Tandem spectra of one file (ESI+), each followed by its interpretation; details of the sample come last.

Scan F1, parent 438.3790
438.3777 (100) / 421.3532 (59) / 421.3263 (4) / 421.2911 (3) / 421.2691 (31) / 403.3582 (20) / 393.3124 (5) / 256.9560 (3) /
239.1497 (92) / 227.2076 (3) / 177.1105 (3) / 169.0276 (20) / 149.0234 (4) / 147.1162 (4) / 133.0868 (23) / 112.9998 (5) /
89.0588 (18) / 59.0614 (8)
Likely formula C23H48O6 ([M+NH4]+, ion C23H52NO6+). Class: Organooxygen compounds. Retention 2.9 min.
Chance of each structure for C23H48O6 [M+NH4]+: 2-[2-[2-[2-(2-tridecoxyethoxy)ethoxy]ethoxy]ethoxy]ethanol, CCCCCCCCCCCCCOCCOCCOCCOCCOCCO, p=0.38 | something else, p=0.62
Peak formulas, by exact mass: 438.3777: C23H52NO6+ precursor | 421.3532: C23H49O6+ (loss of NH3) | 239.1497: C10H23O6+ | 147.1162: C11H15+

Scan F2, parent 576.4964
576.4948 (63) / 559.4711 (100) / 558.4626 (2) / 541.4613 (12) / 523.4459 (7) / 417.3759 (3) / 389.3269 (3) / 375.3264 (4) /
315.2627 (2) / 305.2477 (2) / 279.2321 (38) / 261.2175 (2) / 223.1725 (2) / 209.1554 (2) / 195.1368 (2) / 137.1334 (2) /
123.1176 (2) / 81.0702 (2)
Likely formula C36H62O4 ([M+NH4]+, ion C36H66NO4+). Retention 3.9 min.
Peak formulas, by exact mass: 576.4948: C36H66NO4+ precursor | 559.4711: C36H63O4+ (loss of NH3) | 541.4613: C36H61O3+ (loss of H2O + NH3) | 279.2321: C18H31O2+

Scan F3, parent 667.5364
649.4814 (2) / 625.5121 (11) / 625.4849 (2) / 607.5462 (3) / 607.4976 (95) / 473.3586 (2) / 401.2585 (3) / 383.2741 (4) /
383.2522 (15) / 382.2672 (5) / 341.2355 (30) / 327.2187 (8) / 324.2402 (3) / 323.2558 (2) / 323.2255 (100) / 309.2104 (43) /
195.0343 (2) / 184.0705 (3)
Unknown. Retention 3.3 min.

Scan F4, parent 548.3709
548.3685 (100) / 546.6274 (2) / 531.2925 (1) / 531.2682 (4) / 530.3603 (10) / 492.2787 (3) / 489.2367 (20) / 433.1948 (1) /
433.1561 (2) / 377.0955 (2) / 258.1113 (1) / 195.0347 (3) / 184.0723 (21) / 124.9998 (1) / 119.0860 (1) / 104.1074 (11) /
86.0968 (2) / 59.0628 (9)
LPC 20:2, C28H54NO7P, [M+H]+; lysophosphatidylcholine by its class-specific fragments. Retention 2.1 min.
Peak formulas, by exact mass: 548.3685: C28H55NO7P+ precursor | 530.3603: C28H53NO6P+ (loss of H2O) | 184.0723: C5H15NO4P+ | 124.9998: C2H6O4P+ | 119.0860: C9H11+ | 104.1074: C5H14NO+ | 86.0968: C5H12N+

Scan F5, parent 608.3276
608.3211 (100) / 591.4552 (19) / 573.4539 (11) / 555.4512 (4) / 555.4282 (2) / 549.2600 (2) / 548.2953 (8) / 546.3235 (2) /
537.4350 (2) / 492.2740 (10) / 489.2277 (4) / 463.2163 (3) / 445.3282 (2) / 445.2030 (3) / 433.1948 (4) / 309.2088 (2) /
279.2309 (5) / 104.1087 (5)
No annotation. Retention 2.2 min.

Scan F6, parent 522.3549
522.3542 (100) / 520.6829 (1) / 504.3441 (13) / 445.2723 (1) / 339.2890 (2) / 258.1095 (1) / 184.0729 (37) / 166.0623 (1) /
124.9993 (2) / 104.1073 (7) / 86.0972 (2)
[M+H]+ of LPC 18:1, C26H52NO7P (rule-based lipid annotation). Retention 1.8 min.
Peak formulas, by exact mass: 522.3542: C26H53NO7P+ precursor | 504.3441: C26H51NO6P+ (loss of H2O) | 339.2890: C21H39O3+ | 184.0729: C5H15NO4P+ | 124.9993: C2H6O4P+ | 104.1073: C5H14NO+ | 86.0972: C5H12N+

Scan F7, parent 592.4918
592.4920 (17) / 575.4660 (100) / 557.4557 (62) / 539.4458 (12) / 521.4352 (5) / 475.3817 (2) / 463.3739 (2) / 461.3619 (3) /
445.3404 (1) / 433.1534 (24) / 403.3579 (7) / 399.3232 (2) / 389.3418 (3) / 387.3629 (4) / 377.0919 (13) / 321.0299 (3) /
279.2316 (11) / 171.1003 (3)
Likely formula C36H62O5 ([M+NH4]+, ion C36H66NO5+). Retention 2.9 min.
Peak formulas, by exact mass: 592.4920: C36H66NO5+ precursor | 575.4660: C36H63O5+ (loss of NH3) | 557.4557: C36H61O4+ (loss of H2O + NH3) | 539.4458: C36H59O3+ (loss of 2 H2O + NH3) | 521.4352: C36H57O2+ (loss of H9NO3) | 403.3579: C27H47O2+ | 279.2316: C18H31O2+

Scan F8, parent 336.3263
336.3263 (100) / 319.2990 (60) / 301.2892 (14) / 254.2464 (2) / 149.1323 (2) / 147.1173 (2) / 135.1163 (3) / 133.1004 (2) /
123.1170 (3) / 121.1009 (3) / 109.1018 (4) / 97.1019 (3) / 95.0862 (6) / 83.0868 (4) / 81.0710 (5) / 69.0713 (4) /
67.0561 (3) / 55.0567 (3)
Composition C22H42NO+; not identified further. Retention 3.9 min.
Peak formulas, by exact mass: 336.3263: C22H42NO+ precursor | 319.2990: C22H39O+ (loss of NH3) | 301.2892: C22H37+ (loss of H2O + NH3) | 149.1323: C11H17+ | 135.1163: C10H15+ | 133.1004: C10H13+ | 123.1170: C9H15+ | 121.1009: C9H13+ | 109.1018: C8H13+ | 97.1019: C7H13+ | 95.0862: C7H11+ | 83.0868: C6H11+ | 81.0710: C6H9+

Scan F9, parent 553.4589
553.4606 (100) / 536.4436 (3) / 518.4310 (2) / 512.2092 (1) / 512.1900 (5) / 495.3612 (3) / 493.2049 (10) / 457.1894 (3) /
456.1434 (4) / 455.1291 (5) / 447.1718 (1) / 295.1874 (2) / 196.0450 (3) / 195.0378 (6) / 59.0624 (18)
Unknown. Retention 2.4 min.

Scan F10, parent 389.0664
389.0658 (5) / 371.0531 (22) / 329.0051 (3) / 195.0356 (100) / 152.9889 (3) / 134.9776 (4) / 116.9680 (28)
No confident match or formula. Retention 3.0 min.

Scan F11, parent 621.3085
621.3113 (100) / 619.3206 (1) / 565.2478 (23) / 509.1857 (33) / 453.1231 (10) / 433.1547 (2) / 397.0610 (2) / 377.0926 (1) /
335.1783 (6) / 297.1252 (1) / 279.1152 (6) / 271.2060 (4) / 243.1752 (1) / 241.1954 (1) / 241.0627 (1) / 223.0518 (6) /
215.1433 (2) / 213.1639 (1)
Likely formula C33H50O7P2 ([M+H]+, ion C33H51O7P2+). Class: Benzene and substituted derivatives. Retention 5.0 min.
Chance of each structure for C33H50O7P2 [M+H]+: CC(C)(C)c1ccc(OP2OCC3(CO2)COP(=O)(Oc2ccc(C(C)(C)C)cc2C(C)(C)C)OC3)c(C(C)(C)C)c1, p=0.30 | CC(C)(C)c1ccc(OP2(=O)OCC3(CO2)COP(=O)(c2ccc(C(C)(C)C)cc2C(C)(C)C)OC3)c(C(C)(C)C)c1 (in silico), p=0.04 | something else, p=0.66
Peak formulas, by exact mass: 621.3113: C33H51O7P2+ precursor | 565.2478: C29H43O7P2+ (loss of C4H8) | 509.1857: C25H35O7P2+ | 453.1231: C21H27O7P2+ | 433.1547: C19H31O7P2+ | 397.0610: C17H19O7P2+ | 271.2060: C19H27O+ | 223.0518: C11H12O3P+ | 215.1433: C15H19O+

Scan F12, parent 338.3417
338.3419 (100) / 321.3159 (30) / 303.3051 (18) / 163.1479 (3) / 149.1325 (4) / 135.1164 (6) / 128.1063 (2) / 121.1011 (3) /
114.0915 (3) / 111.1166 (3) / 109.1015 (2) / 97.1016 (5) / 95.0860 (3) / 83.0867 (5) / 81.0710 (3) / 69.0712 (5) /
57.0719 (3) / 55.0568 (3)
[M+H]+ of FA 22:1 amide, C22H43NO; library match, given at the level the spectrum supports. Retention 4.6 min.
Peak formulas, by exact mass: 338.3419: C22H44NO+ precursor | 321.3159: C22H41O+ (loss of NH3) | 303.3051: C22H39+ (loss of H2O + NH3) | 163.1479: C12H19+ | 149.1325: C11H17+ | 135.1164: C10H15+ | 128.1063: C7H14NO+ | 121.1011: C9H13+ | 114.0915: C6H12NO+ | 111.1166: C8H15+ | 109.1015: C8H13+ | 97.1016: C7H13+ | 95.0860: C7H11+ | 83.0867: C6H11+ | 81.0710: C6H9+

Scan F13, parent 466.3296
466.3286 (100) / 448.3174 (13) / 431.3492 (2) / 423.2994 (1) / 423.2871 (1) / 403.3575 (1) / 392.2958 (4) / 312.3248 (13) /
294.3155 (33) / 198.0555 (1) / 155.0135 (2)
Likely formula C23H48NO6P ([M+H]+, ion C23H49NO6P+). Retention 3.0 min.
Peak formulas, by exact mass: 466.3286: C23H49NO6P+ precursor | 448.3174: C23H47NO5P+ (loss of H2O) | 423.2871: C21H44O6P+ (loss of C2H5N) | 312.3248: C20H42NO+ | 294.3155: C20H40N+

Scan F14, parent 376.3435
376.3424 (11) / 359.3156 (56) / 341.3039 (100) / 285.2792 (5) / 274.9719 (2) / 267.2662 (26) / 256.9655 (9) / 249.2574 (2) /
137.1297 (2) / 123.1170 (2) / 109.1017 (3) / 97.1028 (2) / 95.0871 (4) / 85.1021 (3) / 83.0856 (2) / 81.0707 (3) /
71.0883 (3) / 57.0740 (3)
Likely formula C21H42O4 ([M+NH4]+, ion C21H46NO4+). Retention 3.8 min.
Peak formulas, by exact mass: 376.3424: C21H46NO4+ precursor | 359.3156: C21H43O4+ (loss of NH3) | 341.3039: C21H41O3+ (loss of H2O + NH3) | 285.2792: C18H37O2+ (loss of C3H9NO2) | 267.2662: C18H35O+

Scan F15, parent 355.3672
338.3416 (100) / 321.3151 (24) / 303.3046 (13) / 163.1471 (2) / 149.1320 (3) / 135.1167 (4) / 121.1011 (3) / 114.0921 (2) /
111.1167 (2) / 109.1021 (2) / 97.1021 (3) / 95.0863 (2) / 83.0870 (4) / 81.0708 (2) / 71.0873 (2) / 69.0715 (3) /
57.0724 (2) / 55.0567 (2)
Best ion formula, uncertain: C22H47N2O+. Retention 4.6 min.
Peak formulas, by exact mass: 338.3416: C22H44NO+ (loss of NH3) | 135.1167: C10H15+

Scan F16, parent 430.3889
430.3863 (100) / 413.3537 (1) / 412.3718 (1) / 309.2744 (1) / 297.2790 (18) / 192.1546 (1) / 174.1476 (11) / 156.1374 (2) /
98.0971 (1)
Likely formula C25H51NO4 ([M+H]+, ion C25H52NO4+). Class: Fatty Acyls. Retention 4.1 min.
Chance of each structure for C25H51NO4 [M+H]+: CCCCCCCCCCCCCCCC(=O)OC(C)CN(CC(C)O)CC(C)O (in silico), p=0.17 | something else, p=0.83
Peak formulas, by exact mass: 430.3863: C25H52NO4+ precursor | 297.2790: C19H37O2+ | 174.1476: C9H20NO2+ | 156.1374: C9H18NO+

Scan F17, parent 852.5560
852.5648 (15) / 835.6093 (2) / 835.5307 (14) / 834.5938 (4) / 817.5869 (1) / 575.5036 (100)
Level 3: PI 34:2 | C43H79O13P | [M+NH4]+. Retention 5.3 min.
Peak formulas, by exact mass: 852.5648: C43H83NO13P+ precursor | 835.5307: C43H80O13P+ (loss of NH3) | 575.5036: C37H67O4+

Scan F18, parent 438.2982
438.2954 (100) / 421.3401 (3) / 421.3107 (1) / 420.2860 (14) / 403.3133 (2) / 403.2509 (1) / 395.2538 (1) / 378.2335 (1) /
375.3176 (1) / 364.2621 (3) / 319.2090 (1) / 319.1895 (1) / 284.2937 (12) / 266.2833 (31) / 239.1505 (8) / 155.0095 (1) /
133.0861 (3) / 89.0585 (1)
Tentative: LPE O-16:1 (C21H44NO6P, [M+H]+). The chain is known only by its carbons and double bonds. Retention 2.1 min.
Peak formulas, by exact mass: 438.2954: C21H45NO6P+ precursor | 420.2860: C21H43NO5P+ (loss of H2O) | 364.2621: C18H39NO4P+ (loss of C3H6O2) | 284.2937: C18H38NO+ | 266.2833: C18H36N+ | 155.0095: C3H8O5P+

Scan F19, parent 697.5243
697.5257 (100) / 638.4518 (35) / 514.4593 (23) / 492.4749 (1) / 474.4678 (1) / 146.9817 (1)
Lipid SM 32:1;O2 (C37H75N2O6P, [M+Na]+); chains and positions are not fixed. Retention 5.2 min.
Peak formulas, by exact mass: 697.5257: C37H75N2NaO6P+ precursor | 638.4518: C34H66NNaO6P+ (loss of C3H9N)

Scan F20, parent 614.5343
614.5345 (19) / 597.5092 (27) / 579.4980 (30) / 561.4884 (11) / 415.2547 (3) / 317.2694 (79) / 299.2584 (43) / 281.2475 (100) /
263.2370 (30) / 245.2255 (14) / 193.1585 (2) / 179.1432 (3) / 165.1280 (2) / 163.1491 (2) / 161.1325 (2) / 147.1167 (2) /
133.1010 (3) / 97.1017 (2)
Likely formula C36H68O6 ([M+NH4]+, ion C36H72NO6+). Retention 2.9 min.
Peak formulas, by exact mass: 614.5345: C36H72NO6+ precursor | 597.5092: C36H69O6+ (loss of NH3) | 579.4980: C36H67O5+ (loss of H2O + NH3) | 561.4884: C36H65O4+ (loss of 2 H2O + NH3) | 317.2694: C18H37O4+ | 299.2584: C18H35O3+ | 281.2475: C18H33O2+ | 263.2370: C18H31O+ | 245.2255: C18H29+

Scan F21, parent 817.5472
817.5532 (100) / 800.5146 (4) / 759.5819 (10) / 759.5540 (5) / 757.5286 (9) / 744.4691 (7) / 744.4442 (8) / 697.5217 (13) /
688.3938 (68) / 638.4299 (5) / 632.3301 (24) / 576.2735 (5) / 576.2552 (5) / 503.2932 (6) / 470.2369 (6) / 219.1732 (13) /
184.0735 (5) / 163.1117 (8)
Unknown. Retention 5.2 min.

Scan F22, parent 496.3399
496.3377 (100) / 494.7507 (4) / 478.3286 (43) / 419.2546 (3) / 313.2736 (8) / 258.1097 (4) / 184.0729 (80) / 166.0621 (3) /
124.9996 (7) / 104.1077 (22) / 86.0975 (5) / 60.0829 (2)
Lipid: LPC 16:0 (C24H50NO7P, [M+H]+). Retention 1.7 min.
Peak formulas, by exact mass: 496.3377: C24H51NO7P+ precursor | 478.3286: C24H49NO6P+ (loss of H2O) | 313.2736: C19H37O3+ | 258.1097: C8H21NO6P+ | 184.0729: C5H15NO4P+ | 124.9996: C2H6O4P+ | 104.1077: C5H14NO+ | 86.0975: C5H12N+

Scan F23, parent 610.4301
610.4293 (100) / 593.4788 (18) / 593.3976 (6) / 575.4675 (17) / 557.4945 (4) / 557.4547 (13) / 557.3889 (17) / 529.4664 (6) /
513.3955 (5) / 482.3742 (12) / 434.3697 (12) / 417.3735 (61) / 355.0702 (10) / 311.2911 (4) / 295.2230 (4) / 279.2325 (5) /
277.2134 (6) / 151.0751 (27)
Composition C34H60NO8+; not identified further. Retention 3.1 min.
Peak formulas, by exact mass: 610.4293: C34H60NO8+ precursor | 557.3889: C30H55NO8+• | 513.3955: C33H53O4+ (loss of CH7NO4) | 482.3742: C32H50O3+• | 417.3735: C28H49O2+ | 279.2325: C18H31O2+ | 151.0751: C9H11O2+

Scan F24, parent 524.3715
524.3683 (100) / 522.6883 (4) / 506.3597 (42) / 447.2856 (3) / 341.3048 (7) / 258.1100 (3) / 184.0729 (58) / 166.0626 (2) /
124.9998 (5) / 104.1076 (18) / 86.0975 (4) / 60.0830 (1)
Level 3: LPC 18:0 | C26H54NO7P | [M+H]+. Retention 2.5 min.
Peak formulas, by exact mass: 524.3683: C26H55NO7P+ precursor | 506.3597: C26H53NO6P+ (loss of H2O) | 447.2856: C23H44O6P+ (loss of C3H11NO) | 341.3048: C21H41O3+ | 258.1100: C8H21NO6P+ | 184.0729: C5H15NO4P+ | 124.9998: C2H6O4P+ | 104.1076: C5H14NO+ | 86.0975: C5H12N+

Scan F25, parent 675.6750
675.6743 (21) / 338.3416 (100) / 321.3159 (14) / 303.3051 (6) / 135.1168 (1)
Composition C44H87N2O2+; not identified further. Retention 4.6 min.
Peak formulas, by exact mass: 675.6743: C44H87N2O2+ precursor | 338.3416: C22H44NO+ | 321.3159: C22H41O+ | 303.3051: C22H39+

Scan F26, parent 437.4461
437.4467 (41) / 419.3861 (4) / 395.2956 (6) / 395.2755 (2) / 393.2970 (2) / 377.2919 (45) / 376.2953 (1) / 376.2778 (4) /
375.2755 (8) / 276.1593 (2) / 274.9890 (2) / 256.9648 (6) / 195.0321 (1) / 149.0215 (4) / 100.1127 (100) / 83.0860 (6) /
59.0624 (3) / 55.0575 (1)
Likely formula C28H56N2O ([M+H]+, ion C28H57N2O+). Retention 4.6 min.
Peak formulas, by exact mass: 437.4467: C28H57N2O+ precursor | 100.1127: C6H14N+ | 83.0860: C6H11+

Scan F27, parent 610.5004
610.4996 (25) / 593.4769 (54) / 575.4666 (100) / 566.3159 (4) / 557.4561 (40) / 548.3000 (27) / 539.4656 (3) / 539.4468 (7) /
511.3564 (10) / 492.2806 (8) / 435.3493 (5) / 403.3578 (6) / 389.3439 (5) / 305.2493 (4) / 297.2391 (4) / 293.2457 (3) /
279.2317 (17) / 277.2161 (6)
Likely formula C36H64O6 ([M+NH4]+, ion C36H68NO6+). Retention 2.1 min.
Peak formulas, by exact mass: 610.4996: C36H68NO6+ precursor | 593.4769: C36H65O6+ (loss of NH3) | 575.4666: C36H63O5+ (loss of H2O + NH3) | 557.4561: C36H61O4+ (loss of 2 H2O + NH3) | 539.4468: C36H59O3+ (loss of H9NO3) | 435.3493: C27H47O4+ | 403.3578: C27H47O2+ | 389.3439: C26H45O2+ | 279.2317: C18H31O2+ | 277.2161: C18H29O2+

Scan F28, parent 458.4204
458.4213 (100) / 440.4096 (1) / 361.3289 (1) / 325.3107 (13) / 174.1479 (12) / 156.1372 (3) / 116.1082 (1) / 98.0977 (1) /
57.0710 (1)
Likely formula C27H55NO4 ([M+H]+, ion C27H56NO4+). Class: Fatty Acyls. Retention 5.3 min.
Chance of each structure for C27H55NO4 [M+H]+: CCCCCCCCCCCCCCCCCC(=O)OC(C)CN(CC(C)O)CC(C)O (in silico), p=0.10 | something else, p=0.90
Peak formulas, by exact mass: 458.4213: C27H56NO4+ precursor | 440.4096: C27H54NO3+ (loss of H2O) | 361.3289: C21H45O4+ (loss of C6H11N) | 325.3107: C21H41O2+ | 174.1479: C9H20NO2+ | 156.1372: C9H18NO+ | 98.0977: C6H12N+ | 57.0710: C4H9+

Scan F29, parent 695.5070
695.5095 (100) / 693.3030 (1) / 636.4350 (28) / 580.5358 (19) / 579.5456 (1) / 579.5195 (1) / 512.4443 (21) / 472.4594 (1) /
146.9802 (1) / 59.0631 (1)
Lipid SM 32:2;O2 (C37H73N2O6P, [M+Na]+); chains and positions are not fixed. Retention 4.7 min.
Peak formulas, by exact mass: 695.5095: C37H73N2NaO6P+ precursor | 636.4350: C34H64NNaO6P+ (loss of C3H9N)

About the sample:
Species: Homo sapiens
Study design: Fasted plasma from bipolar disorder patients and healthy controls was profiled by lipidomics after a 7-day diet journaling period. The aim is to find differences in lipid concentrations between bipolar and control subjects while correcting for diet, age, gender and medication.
Sample metadata: clinical group: bipolar disorder (type I); material: fasted plasma; method: positive mode QTOF
Project: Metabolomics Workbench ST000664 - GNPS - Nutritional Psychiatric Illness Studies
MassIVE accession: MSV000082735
